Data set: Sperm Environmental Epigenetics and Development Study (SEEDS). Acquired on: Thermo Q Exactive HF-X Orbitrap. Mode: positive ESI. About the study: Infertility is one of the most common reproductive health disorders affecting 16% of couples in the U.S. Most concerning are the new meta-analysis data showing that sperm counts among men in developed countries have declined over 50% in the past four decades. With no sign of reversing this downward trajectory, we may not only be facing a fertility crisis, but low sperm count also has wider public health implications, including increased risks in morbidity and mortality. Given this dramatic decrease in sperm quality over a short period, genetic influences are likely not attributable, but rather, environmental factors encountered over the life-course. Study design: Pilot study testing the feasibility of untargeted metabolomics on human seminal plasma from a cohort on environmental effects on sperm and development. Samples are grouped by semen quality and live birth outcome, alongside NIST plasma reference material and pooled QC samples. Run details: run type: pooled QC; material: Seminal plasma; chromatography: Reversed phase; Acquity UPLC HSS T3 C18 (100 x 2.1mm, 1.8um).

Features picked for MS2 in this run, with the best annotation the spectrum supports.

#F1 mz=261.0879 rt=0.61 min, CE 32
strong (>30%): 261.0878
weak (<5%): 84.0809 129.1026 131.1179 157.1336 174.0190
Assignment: 4-(2-Hydroxyethyl)-1-piperazineethanesulfonic acid, O=S(=O)(O)CCN1CCN(CCO)CC1; C8H18N2O4S, [M+Na]+. No standard was run. Class: Diazinanes. Estimated probability 0.95.
Candidates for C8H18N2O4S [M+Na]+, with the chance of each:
4-(2-Hydroxyethyl)-1-piperazineethanesulfonic acid, O=S(=O)(O)CCN1CCN(CCO)CC1 (0.95)
other (0.05)
Annotated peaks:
84.0809 = C5H10N+
129.1026 = C6H13N2O+ from *N1CCN(CCO)CC1
131.1179 = C6H15N2O+ from *N1CCN(CCO)CC1
157.1336 = C8H17N2O+ from *CCN1CCN(CCO)CC1
174.0190 = C4H9NNaO3S+ (loss of C4H9NO)
261.0878 = C8H18N2NaO4S+ precursor

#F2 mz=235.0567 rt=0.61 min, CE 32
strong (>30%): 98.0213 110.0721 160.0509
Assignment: Ion formula C6H13KN4NaO2+; adduct and structure open. Another ion of the same compound would help confirm this. Estimated probability 0.98.
Annotated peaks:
98.0213 = C2H5NNaO2+
110.0721 = C5H8N3+

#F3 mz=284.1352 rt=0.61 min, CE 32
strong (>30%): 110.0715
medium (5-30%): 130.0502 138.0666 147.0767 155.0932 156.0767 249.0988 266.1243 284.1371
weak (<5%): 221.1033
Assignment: Likely formula C11H17N5O4 ([M+H]+, ion C11H18N5O4+). Class: Carboxylic acids and derivatives. Estimated probability 0.97.
Candidates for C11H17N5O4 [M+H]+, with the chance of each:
Histidylglutamine, NC(=O)CCC(NC(=O)C(N)Cc1c[nH]cn1)C(=O)O (0.45)
other (0.55)
Annotated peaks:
110.0715 = C5H8N3+
130.0502 = C5H8NO3+
138.0666 = C6H8N3O+
147.0767 = C5H11N2O3+
155.0932 = C6H11N4O+
156.0767 = C6H10N3O2+
221.1033 = C10H13N4O2+ (loss of CH5NO2)
249.0988 = C11H13N4O3+ (loss of H2O + NH3)
266.1243 = C11H16N5O3+ (loss of H2O)
284.1371 = C11H18N5O4+ precursor

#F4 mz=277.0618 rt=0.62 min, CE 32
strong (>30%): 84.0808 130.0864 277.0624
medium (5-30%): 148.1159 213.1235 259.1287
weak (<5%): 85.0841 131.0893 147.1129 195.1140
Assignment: 4-(2-Hydroxyethyl)-1-piperazineethanesulfonic acid, O=S(=O)(O)CCN1CCN(CCO)CC1; C8H18N2O4S, [M+K]+. No standard was run. Class: Diazinanes. Another ion of the same compound would help confirm this. Estimated probability 0.91.
Annotated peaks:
84.0808 = C5H10N+
130.0864 = C6H12NO2+
147.1129 = C6H15N2O2+
148.1159 = C7H18NS+
277.0624 = C8H18KN2O4S+ precursor

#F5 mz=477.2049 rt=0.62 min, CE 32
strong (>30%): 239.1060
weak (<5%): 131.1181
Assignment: Ion formula C16H37N4O8S2+; adduct and structure open. Estimated probability 0.95.
Annotated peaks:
131.1181 = C6H15N2O+

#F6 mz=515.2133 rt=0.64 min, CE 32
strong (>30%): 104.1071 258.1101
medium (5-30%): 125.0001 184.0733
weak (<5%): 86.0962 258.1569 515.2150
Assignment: Ion formula C16H41N2O12P2+; adduct and structure open. Estimated probability 0.96.
Annotated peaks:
104.1071 = C5H14NO+
125.0001 = C2H6O4P+
184.0733 = C5H15NO4P+
258.1101 = C8H21NO6P+
515.2150 = C16H41N2O12P2+ precursor

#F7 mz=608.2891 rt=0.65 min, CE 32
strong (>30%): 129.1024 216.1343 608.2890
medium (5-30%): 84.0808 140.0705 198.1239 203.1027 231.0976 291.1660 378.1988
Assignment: Likely formula C23H41N7O12 ([M+H]+, ion C23H42N7O12+). Class: Carboxylic acids and derivatives. Estimated probability 0.99.
Annotated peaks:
84.0808 = C5H10N+
129.1024 = C6H13N2O+
140.0705 = C7H10NO2+
198.1239 = C9H16N3O2+
203.1027 = C8H15N2O4+
216.1343 = C9H18N3O3+
231.0976 = C9H15N2O5+
291.1660 = C11H23N4O5+
378.1988 = C14H28N5O7+
608.2890 = C23H42N7O12+ precursor

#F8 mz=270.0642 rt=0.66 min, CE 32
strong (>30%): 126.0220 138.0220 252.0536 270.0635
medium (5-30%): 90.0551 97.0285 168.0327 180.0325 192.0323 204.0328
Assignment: Ion formula C8H16NO7S+; adduct and structure open. Class: Organic sulfonic acids and derivatives. Estimated probability 1.00.
Annotated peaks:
90.0551 = C3H8NO2+
97.0285 = C5H5O2+
126.0220 = C2H8NO3S+
138.0220 = C3H8NO3S+
168.0327 = C4H10NO4S+
180.0325 = C5H10NO4S+ (loss of C3H6O3)
192.0323 = C6H10NO4S+ (loss of C2H6O3)
204.0328 = C7H10NO4S+ (loss of CH6O3)
252.0536 = C8H14NO6S+ (loss of H2O)
270.0635 = C8H16NO7S+ precursor

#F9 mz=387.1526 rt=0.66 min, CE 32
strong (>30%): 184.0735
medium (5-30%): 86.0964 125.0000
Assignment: Ion formula C13H28N2O9P+; adduct and structure open. Estimated probability 0.98.
Candidates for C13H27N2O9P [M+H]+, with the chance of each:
CC(=O)NC1C(OP(=O)([O-])OCC[N+](C)(C)C)OC(CO)C(O)C1O (in silico) (0.11)
other (0.89)
Annotated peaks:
86.0964 = C5H12N+
125.0000 = C2H6O4P+
184.0735 = C5H15NO4P+

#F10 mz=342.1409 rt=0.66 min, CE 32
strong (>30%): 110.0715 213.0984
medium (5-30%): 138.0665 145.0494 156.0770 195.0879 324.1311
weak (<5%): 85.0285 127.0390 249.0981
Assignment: Likely formula C13H19N5O6 ([M+H]+, ion C13H20N5O6+). Class: Carboxylic acids and derivatives. Estimated probability 1.00.
Candidates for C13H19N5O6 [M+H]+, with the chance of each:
NC(CCC(=O)NC(Cc1cnc[nH]1)C(=O)NCC(=O)O)C(=O)O (in silico) (0.22)
other (0.78)
Annotated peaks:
110.0715 = C5H8N3+
138.0665 = C6H8N3O+
145.0494 = C6H9O4+
156.0770 = C6H10N3O2+
195.0879 = C8H11N4O2+
213.0984 = C8H13N4O3+
324.1311 = C13H18N5O5+ (loss of H2O)

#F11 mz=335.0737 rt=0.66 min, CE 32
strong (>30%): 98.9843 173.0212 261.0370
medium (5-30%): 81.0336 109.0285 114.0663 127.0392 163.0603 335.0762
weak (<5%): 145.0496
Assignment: Likely formula C9H19O11P ([M+H]+, ion C9H20O11P+). Estimated probability 1.00.
Candidates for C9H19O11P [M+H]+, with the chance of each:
Glycerylphosphoinositol, O=P(O)(OCC(O)CO)OC1C(O)C(O)C(O)C(O)C1O (0.39)
O=P(O)(OCC(O)CO)OC1OC(CO)C(O)C(O)C1O (0.04)
O=P(O)(OC(CO)CO)OC1C(O)C(O)C(O)C(O)C1O (in silico) (0.03)
other (0.54)
Annotated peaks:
81.0336 = C5H5O+
98.9843 = H4O4P+
109.0285 = C6H5O2+
127.0392 = C6H7O3+
163.0603 = C6H11O5+
173.0212 = C3H10O6P+
261.0370 = C6H14O9P+ (loss of C3H6O2)
335.0762 = C9H20O11P+ precursor

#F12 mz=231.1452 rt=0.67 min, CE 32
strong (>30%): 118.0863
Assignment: Ion formula C9H19N4O3+; adduct and structure open. Class: Carboxylic acids and derivatives. Estimated probability 0.92.
Annotated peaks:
118.0863 = C5H12NO2+

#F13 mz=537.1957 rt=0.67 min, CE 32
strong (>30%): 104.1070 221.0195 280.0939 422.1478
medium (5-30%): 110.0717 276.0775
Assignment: Ion formula C16H40N2NaO12P2+; adduct and structure open. Class: Glycerophospholipids. Estimated probability 0.97.
Annotated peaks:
104.1070 = C5H14NO+

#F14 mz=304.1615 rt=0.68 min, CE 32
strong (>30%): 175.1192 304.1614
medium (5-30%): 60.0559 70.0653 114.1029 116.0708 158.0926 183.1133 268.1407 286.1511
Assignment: Ion formula C11H22N5O5+; adduct and structure open. Class: Carboxylic acids and derivatives. Estimated probability 1.00.
Annotated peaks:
70.0653 = C4H8N+
114.1029 = C5H12N3+
116.0708 = C5H10NO2+
158.0926 = C6H12N3O2+
175.1192 = C6H15N4O2+
183.1133 = C9H15N2O2+
268.1407 = C11H18N5O3+ (loss of 2 H2O)
286.1511 = C11H20N5O4+ (loss of H2O)
304.1614 = C11H22N5O5+ precursor

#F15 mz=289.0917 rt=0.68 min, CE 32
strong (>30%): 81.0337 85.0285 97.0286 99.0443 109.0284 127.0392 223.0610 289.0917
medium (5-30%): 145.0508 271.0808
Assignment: Ion formula C12H17O8+; adduct and structure open. Estimated probability 1.00.
Annotated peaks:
81.0337 = C5H5O+
85.0285 = C4H5O2+
97.0286 = C5H5O2+
99.0443 = C5H7O2+
109.0284 = C6H5O2+
127.0392 = C6H7O3+
223.0610 = C11H11O5+ (loss of CH6O3)
271.0808 = C12H15O7+ (loss of H2O)
289.0917 = C12H17O8+ precursor

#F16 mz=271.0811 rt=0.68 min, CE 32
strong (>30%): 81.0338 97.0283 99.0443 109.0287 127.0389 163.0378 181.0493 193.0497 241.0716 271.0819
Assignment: Ion formula C12H15O7+; adduct and structure open. Estimated probability 0.99.
Annotated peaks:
81.0338 = C5H5O+
97.0283 = C5H5O2+
99.0443 = C5H7O2+
109.0287 = C6H5O2+
127.0389 = C6H7O3+
181.0493 = C9H9O4+ (loss of C3H6O3)
193.0497 = C10H9O4+ (loss of C2H6O3)
241.0716 = C11H13O6+ (loss of CH2O)
271.0819 = C12H15O7+ precursor

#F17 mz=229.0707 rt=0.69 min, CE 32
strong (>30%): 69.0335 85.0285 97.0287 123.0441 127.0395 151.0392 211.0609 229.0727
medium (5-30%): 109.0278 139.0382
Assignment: Ion formula C10H13O6+; adduct and structure open. Estimated probability 0.99.
Annotated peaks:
69.0335 = C4H5O+
85.0285 = C4H5O2+
97.0287 = C5H5O2+
109.0278 = C6H5O2+
123.0441 = C7H7O2+
127.0395 = C6H7O3+
139.0382 = C7H7O3+ (loss of C3H6O3)
151.0392 = C8H7O3+ (loss of C2H6O3)
211.0609 = C10H11O5+ (loss of H2O)
229.0727 = C10H13O6+ precursor

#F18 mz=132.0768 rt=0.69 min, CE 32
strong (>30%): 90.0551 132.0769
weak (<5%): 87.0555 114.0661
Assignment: Ion formula C4H10N3O2+; adduct and structure open. Class: Carboxylic acids and derivatives. May be an in-source fragment. Estimated probability 1.00.
Annotated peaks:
90.0551 = C3H8NO2+ (loss of CH2N2)
132.0769 = C4H10N3O2+ precursor

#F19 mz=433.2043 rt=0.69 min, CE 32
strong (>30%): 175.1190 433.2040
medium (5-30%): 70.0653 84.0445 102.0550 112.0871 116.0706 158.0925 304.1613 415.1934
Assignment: Likely formula C16H28N6O8 ([M+H]+, ion C16H29N6O8+). Class: Polypeptides. Estimated probability 1.00.
Candidates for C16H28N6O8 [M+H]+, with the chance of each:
glutamylglutamylarginine, NC(N)=NCCCC(NC(=O)C(CCC(=O)O)NC(=O)C(N)CCC(=O)O)C(=O)O (0.43)
other (0.57)
Annotated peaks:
70.0653 = C4H8N+
84.0445 = C4H6NO+
102.0550 = C4H8NO2+
112.0871 = C5H10N3+
116.0706 = C5H10NO2+
158.0925 = C6H12N3O2+
175.1190 = C6H15N4O2+
304.1613 = C11H22N5O5+
415.1934 = C16H27N6O7+ (loss of H2O)
433.2040 = C16H29N6O8+ precursor

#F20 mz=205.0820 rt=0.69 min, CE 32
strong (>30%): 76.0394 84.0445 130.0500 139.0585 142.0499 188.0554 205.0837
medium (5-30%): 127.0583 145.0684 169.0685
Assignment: Likely formula C7H12N2O5 ([M+H]+, ion C7H13N2O5+). Class: Carboxylic acids and derivatives. Estimated probability 0.99.
Candidates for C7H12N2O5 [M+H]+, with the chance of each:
Glutamylglycine, NC(CCC(=O)NCC(=O)O)C(=O)O (0.24)
glycyl-glutamate, NCC(=O)NC(CCC(=O)O)C(=O)O (0.09)
other (0.67)
Annotated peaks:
76.0394 = C2H6NO2+
84.0445 = C4H6NO+
130.0500 = C5H8NO3+ (loss of C2H5NO2)
142.0499 = C6H8NO3+ (loss of CH5NO2)
188.0554 = C7H10NO5+ (loss of NH3)
205.0837 = C7H13N2O5+ precursor

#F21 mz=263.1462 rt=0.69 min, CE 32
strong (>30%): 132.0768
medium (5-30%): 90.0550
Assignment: Ion formula C8H19N6O4+; adduct and structure open. Estimated probability 1.00.
Annotated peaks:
90.0550 = C3H8NO2+
132.0768 = C4H10N3O2+

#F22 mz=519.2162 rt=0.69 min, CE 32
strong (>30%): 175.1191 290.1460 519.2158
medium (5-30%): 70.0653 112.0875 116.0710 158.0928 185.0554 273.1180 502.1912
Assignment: Likely formula C18H30N8O10 ([M+H]+, ion C18H31N8O10+). Estimated probability 1.00.
Candidates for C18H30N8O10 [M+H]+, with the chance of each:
N=C(N)NCCCC(NC(=O)C(CC(=O)O)NC(=O)C(CC(=O)O)NC(=O)C(N)CC(N)=O)C(=O)O (in silico) (0.07)
N=C(N)NCCCC(NC(=O)CC(NC(=O)C(CC(=O)O)NC(=O)C(N)CC(N)=O)C(=O)O)C(=O)O (in silico) (0.03)
other (0.90)
Annotated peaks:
70.0653 = C4H8N+
112.0875 = C5H10N3+
116.0710 = C5H10NO2+
158.0928 = C6H12N3O2+
175.1191 = C6H15N4O2+
185.0554 = C7H9N2O4+
273.1180 = C9H21O9+
290.1460 = C10H20N5O5+
502.1912 = C18H28N7O10+ (loss of NH3)
519.2158 = C18H31N8O10+ precursor

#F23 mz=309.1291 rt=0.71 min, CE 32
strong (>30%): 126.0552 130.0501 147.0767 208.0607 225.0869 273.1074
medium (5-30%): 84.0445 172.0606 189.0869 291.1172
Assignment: Likely formula C11H20N2O8 ([M+H]+, ion C11H21N2O8+). Class: Carboxylic acids and derivatives. Estimated probability 0.96.
Candidates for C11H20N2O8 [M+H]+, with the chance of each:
NC(=O)CCC(NCC1(O)OCC(O)C(O)C1O)C(=O)O (0.12)
NC(=O)CCC(NCC(=O)C(O)C(O)C(O)CO)C(=O)O (0.10)
NC(=O)CCC(NC(C=O)C(O)C(O)C(O)CO)C(=O)O (in silico) (0.09)
NC(=O)CCC(NC1OC(CO)C(O)C(O)C1O)C(=O)O (0.05)
other (0.64)
Annotated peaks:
84.0445 = C4H6NO+
126.0552 = C6H8NO2+
130.0501 = C5H8NO3+
147.0767 = C5H11N2O3+
172.0606 = C7H10NO4+
189.0869 = C7H13N2O4+
208.0607 = C10H10NO4+
225.0869 = C10H13N2O4+ (loss of CH8O4)
273.1074 = C11H17N2O6+ (loss of 2 H2O)

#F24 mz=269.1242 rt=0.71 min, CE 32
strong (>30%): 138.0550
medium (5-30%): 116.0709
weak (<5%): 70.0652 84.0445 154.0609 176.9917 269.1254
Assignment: Ion formula probably C11H17N4O4+. Estimated probability 0.58.
Annotated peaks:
116.0709 = C5H10NO2+
138.0550 = C7H8NO2+
269.1254 = C11H17N4O4+ precursor

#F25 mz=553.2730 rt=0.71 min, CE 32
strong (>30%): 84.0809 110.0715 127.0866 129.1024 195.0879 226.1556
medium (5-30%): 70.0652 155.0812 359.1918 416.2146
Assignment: Likely formula C23H36N8O8 ([M+H]+, ion C23H37N8O8+). Class: Polypeptides. Estimated probability 0.97.
Annotated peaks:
70.0652 = C4H8N+
84.0809 = C5H10N+
110.0715 = C5H8N3+
127.0866 = C6H11N2O+
129.1024 = C6H13N2O+
155.0812 = C7H11N2O2+
195.0879 = C8H11N4O2+
226.1556 = C11H20N3O2+
359.1918 = C15H27N4O6+
416.2146 = C17H30N5O7+

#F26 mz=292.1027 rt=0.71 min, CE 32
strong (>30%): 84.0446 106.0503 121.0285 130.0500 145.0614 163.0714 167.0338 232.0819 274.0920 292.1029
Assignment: Ion formula C11H18NO8+; adduct and structure open. Estimated probability 0.99.
Annotated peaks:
84.0446 = C4H6NO+
106.0503 = C3H8NO3+
121.0285 = C7H5O2+
130.0500 = C5H8NO3+
167.0338 = C8H7O4+
232.0819 = C9H14NO6+ (loss of C2H4O2)
274.0920 = C11H16NO7+ (loss of H2O)
292.1029 = C11H18NO8+ precursor

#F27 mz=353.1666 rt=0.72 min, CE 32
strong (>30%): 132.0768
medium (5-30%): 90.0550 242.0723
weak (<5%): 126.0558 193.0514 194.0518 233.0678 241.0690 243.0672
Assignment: Ion formula C12H25N4O8+; adduct and structure open. Another ion of the same compound would help confirm this. Estimated probability 0.97.
Annotated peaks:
90.0550 = C3H8NO2+
132.0768 = C4H10N3O2+

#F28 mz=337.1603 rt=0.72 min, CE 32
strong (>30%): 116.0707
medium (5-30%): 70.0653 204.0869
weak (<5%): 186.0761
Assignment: Ion formula probably C13H25N2O8+. Estimated probability 0.60.
Candidates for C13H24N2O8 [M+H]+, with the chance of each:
CC(=O)NC1C(O)OC(CO)C(O)C1OC(C)CNCC(=O)O (0.43)
other (0.57)
Annotated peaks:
70.0653 = C4H8N+
116.0707 = C5H10NO2+
204.0869 = C8H14NO5+

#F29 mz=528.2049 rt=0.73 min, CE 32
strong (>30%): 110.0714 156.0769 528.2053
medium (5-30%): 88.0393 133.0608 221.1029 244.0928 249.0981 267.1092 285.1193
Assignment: Likely formula C20H29N7O10 ([M+H]+, ion C20H30N7O10+). Estimated probability 1.00.
Candidates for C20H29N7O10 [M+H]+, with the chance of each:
NC(=O)CCC(NC(=O)C(N)CC(=O)O)C(=O)NC(CCC(=O)O)C(=O)NC(Cc1cnc[nH]1)C(=O)O (in silico) (0.21)
other (0.79)
Annotated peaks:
88.0393 = C3H6NO2+
110.0714 = C5H8N3+
133.0608 = C4H9N2O3+
156.0769 = C6H10N3O2+
244.0928 = C9H14N3O5+
249.0981 = C11H13N4O3+
267.1092 = C11H15N4O4+
285.1193 = C11H17N4O5+
528.2053 = C20H30N7O10+ precursor

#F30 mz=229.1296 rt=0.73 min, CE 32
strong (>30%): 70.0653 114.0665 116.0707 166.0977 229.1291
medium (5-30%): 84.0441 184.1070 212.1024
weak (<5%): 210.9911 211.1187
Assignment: [M+H]+ of N(delta)-(5-Methyl-4-oxo-2-imidazolin-2-yl)ornithine (C9H16N4O3); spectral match. CC1N=C(NCCCC(N)C(=O)O)NC1=O Ambiguous: Cc1[nH]c(NCCCC(N)C(=O)O)nc1O fits too. (Carboxylic acids and derivatives).
Annotated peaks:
70.0653 = C4H8N+
114.0665 = C4H8N3O+
116.0707 = C5H10NO2+
166.0977 = C8H12N3O+ (loss of CH5NO2)
211.1187 = C9H15N4O2+ (loss of H2O)
212.1024 = C9H14N3O3+ (loss of NH3)
229.1291 = C9H17N4O3+ precursor
